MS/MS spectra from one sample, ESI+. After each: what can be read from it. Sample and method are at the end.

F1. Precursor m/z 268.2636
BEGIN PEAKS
268.2643	14 C17H34NO+ precursor
136.0619	19
95.0854	3
71.0853	7 C5H11+
58.0651	100 C3H8N+
57.0698	24 C4H9+
55.0542	3
END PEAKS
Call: The ion is C17H34NO+. (p = 1.00). RT 531 s.

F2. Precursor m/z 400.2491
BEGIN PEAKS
400.2488	100 C24H34NO4+ precursor
208.1336	61 C12H18NO2+
199.1481	5 C15H19+
190.1227	5 C12H16NO+
185.1327	12 C14H17+
185.0961	6 C13H13O+
180.1385	11 C11H18NO+
173.0965	10 C12H13O+
171.1172	10 C13H15+
161.0964	7 C11H13O+
159.1169	14 C12H15+
159.0809	6 C11H11O+
157.1014	12 C12H13+
154.0864	26 C8H12NO2+
150.0915	12 C9H12NO+
147.1170	10 C11H15+
145.1013	32 C11H13+
136.0759	11 C8H10NO+
133.1012	8 C10H13+
131.0857	6 C10H11+
128.1071	8 C7H14NO+
121.0649	6 C8H9O+
119.0856	16 C9H11+
111.0804	6 C7H11O+
111.0441	9 C6H7O2+
110.0965	11 C7H12N+
107.0855	13 C8H11+
105.0700	14 C8H9+
99.0441	14 C5H7O2+
98.0601	65 C5H8NO+
95.0856	9 C7H11+
93.0700	10 C7H9+
83.0490	6 C5H7O+
81.0699	7 C6H9+
81.0335	8 C5H5O+
74.0600	5 C3H8NO+
END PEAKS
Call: The ion is C24H34NO4+. (p = 0.95). RT 544 s.

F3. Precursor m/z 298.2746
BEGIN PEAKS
298.2750	10 C18H36NO2+ precursor
269.2680	39
156.1859	3
136.0621	9
135.0056	3
134.0678	7
95.0855	3
88.0756	23 C4H10NO+
71.0854	5 C5H11+
71.0684	19
70.0650	100 C4H8N+
69.0696	4 C5H9+
68.0312	3
59.0684	10
58.0651	44 C3H8N+
57.0698	14 C4H9+
END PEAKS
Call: The ion is C18H36NO2+. (p = 0.99). RT 531 s.

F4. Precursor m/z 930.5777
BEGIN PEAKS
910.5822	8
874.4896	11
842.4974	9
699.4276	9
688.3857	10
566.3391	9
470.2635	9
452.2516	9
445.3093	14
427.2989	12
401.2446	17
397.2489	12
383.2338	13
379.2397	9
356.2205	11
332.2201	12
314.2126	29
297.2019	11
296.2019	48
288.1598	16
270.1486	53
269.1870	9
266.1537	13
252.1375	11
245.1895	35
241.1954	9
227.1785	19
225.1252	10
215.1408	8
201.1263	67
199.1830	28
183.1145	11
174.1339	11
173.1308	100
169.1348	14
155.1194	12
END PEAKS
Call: Unknown. RT 541 s.

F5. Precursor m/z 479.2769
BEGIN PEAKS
461.2669	6 C23H42O7P+ (loss of H2O)
325.2745	100 C20H37O3+
251.2375	9 C17H31O+
233.2270	7 C17H29+
229.0478	3
211.0373	4
163.1484	3
155.0105	56 C3H8O5P+
151.1482	2
149.1327	5 C11H17+
137.1326	2
136.9999	8 C3H6O4P+
135.1170	8 C10H15+
123.1169	3
121.1012	8 C9H13+
111.1169	2
111.0804	2
109.1012	7 C8H13+
107.0855	4
98.9842	16 H4O4P+
97.1012	7 C7H13+
97.0648	2
95.0855	14 C7H11+
93.0699	4
83.0855	10 C6H11+
81.0699	13 C6H9+
79.0542	2
69.0698	12 C5H9+
END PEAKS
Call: The ion is C23H44O8P+. Likely class: Glycerophospholipids. (p = 0.91). RT 559 s.

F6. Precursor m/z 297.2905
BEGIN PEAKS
297.2902	3 C18H37N2O+ precursor
268.2638	52 C17H34NO+ (loss of CH3N)
133.0648	15
95.0856	3
88.0756	10 C4H10NO+
81.0698	2
71.0854	4 C5H11+
70.0651	100 C4H8N+
67.0542	2
58.0651	65 C3H8N+
57.0699	12 C4H9+
END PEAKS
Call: The ion is C18H37N2O+. (p = 1.00). RT 531 s.

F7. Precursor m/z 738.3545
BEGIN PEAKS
463.2159	6 C21H35O11+
431.1898	9 C20H31O10+
377.1803	7 C17H29O9+
345.1536	25 C16H25O8+
291.1441	7 C13H23O7+
273.1316	2
259.1172	25 C12H19O6+
241.1068	16 C12H17O5+
205.1069	7 C9H17O5+
191.0910	3
187.0964	3
173.0808	12 C8H13O4+
155.0702	100 C8H11O3+
119.0702	7 C5H11O3+
105.0547	2
101.0597	9 C5H9O2+
87.0440	30 C4H7O2+
END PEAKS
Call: Likely formula C33H52O17 ([M+NH4]+, ion C33H56NO17+). Likely class: Carboxylic acids and derivatives. (p = 0.97). RT 563 s.
Possible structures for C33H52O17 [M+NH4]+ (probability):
COC(=O)CC(C)OC(=O)CC(C)OC(=O)CC(C)OC(=O)CC(C)OC(=O)CC(C)OC(=O)CC(C)OC(=O)CC(C)OC(=O)CC(C)O (in silico), p=0.19
not listed, p=0.81

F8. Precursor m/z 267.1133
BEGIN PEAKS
267.1130	60 C16H15N2O2+ precursor
239.1182	3
225.0656	6 C13H9N2O2+ (loss of C3H6)
224.0956	3
224.0581	20 C13H8N2O2+•
211.1226	5 C14H15N2+ (loss of C2O2)
211.0503	22 C12H7N2O2+ (loss of C4H8)
199.0498	5 C11H7N2O2+ (loss of C5H8)
197.0715	2
185.0468	2
183.0550	8 C11H7N2O+ (loss of C5H8O)
172.0391	4 C10H6NO2+ (loss of C6H9N)
169.0754	5 C11H9N2+ (loss of C5H6O2)
156.0441	6 C10H6NO+
155.0602	4 C10H7N2+
144.0441	100 C9H6NO+
124.0753	21 C7H10NO+
96.0804	6 C6H10N+
81.0695	2
69.0695	6 C5H9+
57.0697	10 C4H9+
55.0540	2
END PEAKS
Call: The ion is C16H15N2O2+. (p = 1.00). RT 557 s.

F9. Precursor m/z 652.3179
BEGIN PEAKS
627.3732	2
463.2210	6
431.1931	4
377.1821	8
345.1558	30 C19H23NO5+•
327.1431	2
291.1445	13 C13H23O7+
259.1184	32 C12H19O6+
241.1079	14
205.1074	10 C9H17O5+
191.0911	3
187.0966	5 C9H15O4+
173.0810	17 C8H13O4+
155.0702	100 C8H11O3+
119.0702	14 C5H11O3+
105.0543	3
101.0594	13 C5H9O2+
89.0590	3
87.0438	47 C4H7O2+
END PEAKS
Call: The ion is C29H50NO15+. Likely class: Carboxylic acids and derivatives. (p = 0.96). RT 548 s.

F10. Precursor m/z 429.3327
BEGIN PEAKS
429.3344	4 C23H45N2O5+ precursor
411.3236	3
174.0766	4 C7H12NO4+
173.0920	2
141.0659	5 C6H9N2O2+
133.0969	4
116.0706	13 C5H10NO2+
115.0865	100 C5H11N2O+
113.0708	2
97.0759	3
70.0650	40 C4H8N+
END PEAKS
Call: Likely formula C23H44N2O5 ([M+H]+, ion C23H45N2O5+). Likely class: Carboxylic acids and derivatives. (p = 0.97). RT 542 s.

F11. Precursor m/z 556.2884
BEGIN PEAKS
556.2878	100 C29H43NNaO8+ precursor
512.2987	5 C28H43NNaO6+ (loss of CO2)
482.2506	54 C26H37NNaO6+ (loss of C3H6O2)
473.1974	2
470.2900	3 C28H40NO5+ (loss of CH3NaO3)
468.2707	15 C26H39NNaO5+ (loss of C3H4O3)
460.2683	6
438.2620	20
420.2509	11 C25H35NNaO3+
414.2256	14
412.2100	49
412.1472	3
396.2508	9 C23H35NNaO3+
394.2357	40 C23H33NNaO3+
385.1967	2
372.2512	4 C21H35NNaO3+
371.2278	12
368.2189	7 C21H31NNaO3+
350.2096	3 C21H29NNaO2+
340.1883	18 C19H27NNaO3+
324.1928	10 C19H27NNaO2+
318.2074	3 C19H28NO3+
308.2578	6 C19H34NO2+
208.1331	5 C12H18NO2+
177.1123	3
161.0917	6
150.0906	2
133.0856	18
129.1026	3
119.0846	3 C9H11+
98.0597	13 C5H8NO+
95.0852	3 C7H11+
89.0593	31
84.0806	4 C5H10N+
84.0442	8 C4H6NO+
81.0695	4 C6H9+
END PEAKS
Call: Likely formula C29H43NO8 ([M+Na]+, ion C29H43NNaO8+). (p = 0.98). RT 535 s.

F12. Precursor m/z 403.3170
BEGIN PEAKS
403.3201	3 C21H43N2O5+ precursor
385.3089	4
174.0767	4 C7H12NO4+
141.0662	4 C6H9N2O2+
133.0976	4 C5H13N2O2+
125.0712	2
116.0708	12 C5H10NO2+
115.0867	100 C5H11N2O+
113.0711	2
97.0762	2
71.0492	2
70.0651	46 C4H8N+
END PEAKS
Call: Likely formula C21H42N2O5 ([M+H]+, ion C21H43N2O5+). Likely class: Carboxylic acids and derivatives. (p = 0.99). RT 532 s.
Possible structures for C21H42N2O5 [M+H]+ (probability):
CCCCCCCCCCCCCC(O)C(O)C(=O)NC(CCCN)C(=O)O (in silico), p=0.13
NCCCC(NC(=O)CC(O)CCCCCCCCCCCCCO)C(=O)O (in silico), p=0.07
not listed, p=0.80

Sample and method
Source: Burkholderia
Mass spectrometer: Orbitrap ID-X
Preparation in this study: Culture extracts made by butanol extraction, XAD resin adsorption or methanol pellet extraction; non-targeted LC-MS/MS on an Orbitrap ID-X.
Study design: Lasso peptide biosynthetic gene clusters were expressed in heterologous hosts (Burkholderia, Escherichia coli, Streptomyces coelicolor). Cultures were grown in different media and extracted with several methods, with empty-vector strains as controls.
This injection: method: Orbitrap ID-X LC-MS/MS; extract: methanol pellet extraction
Study: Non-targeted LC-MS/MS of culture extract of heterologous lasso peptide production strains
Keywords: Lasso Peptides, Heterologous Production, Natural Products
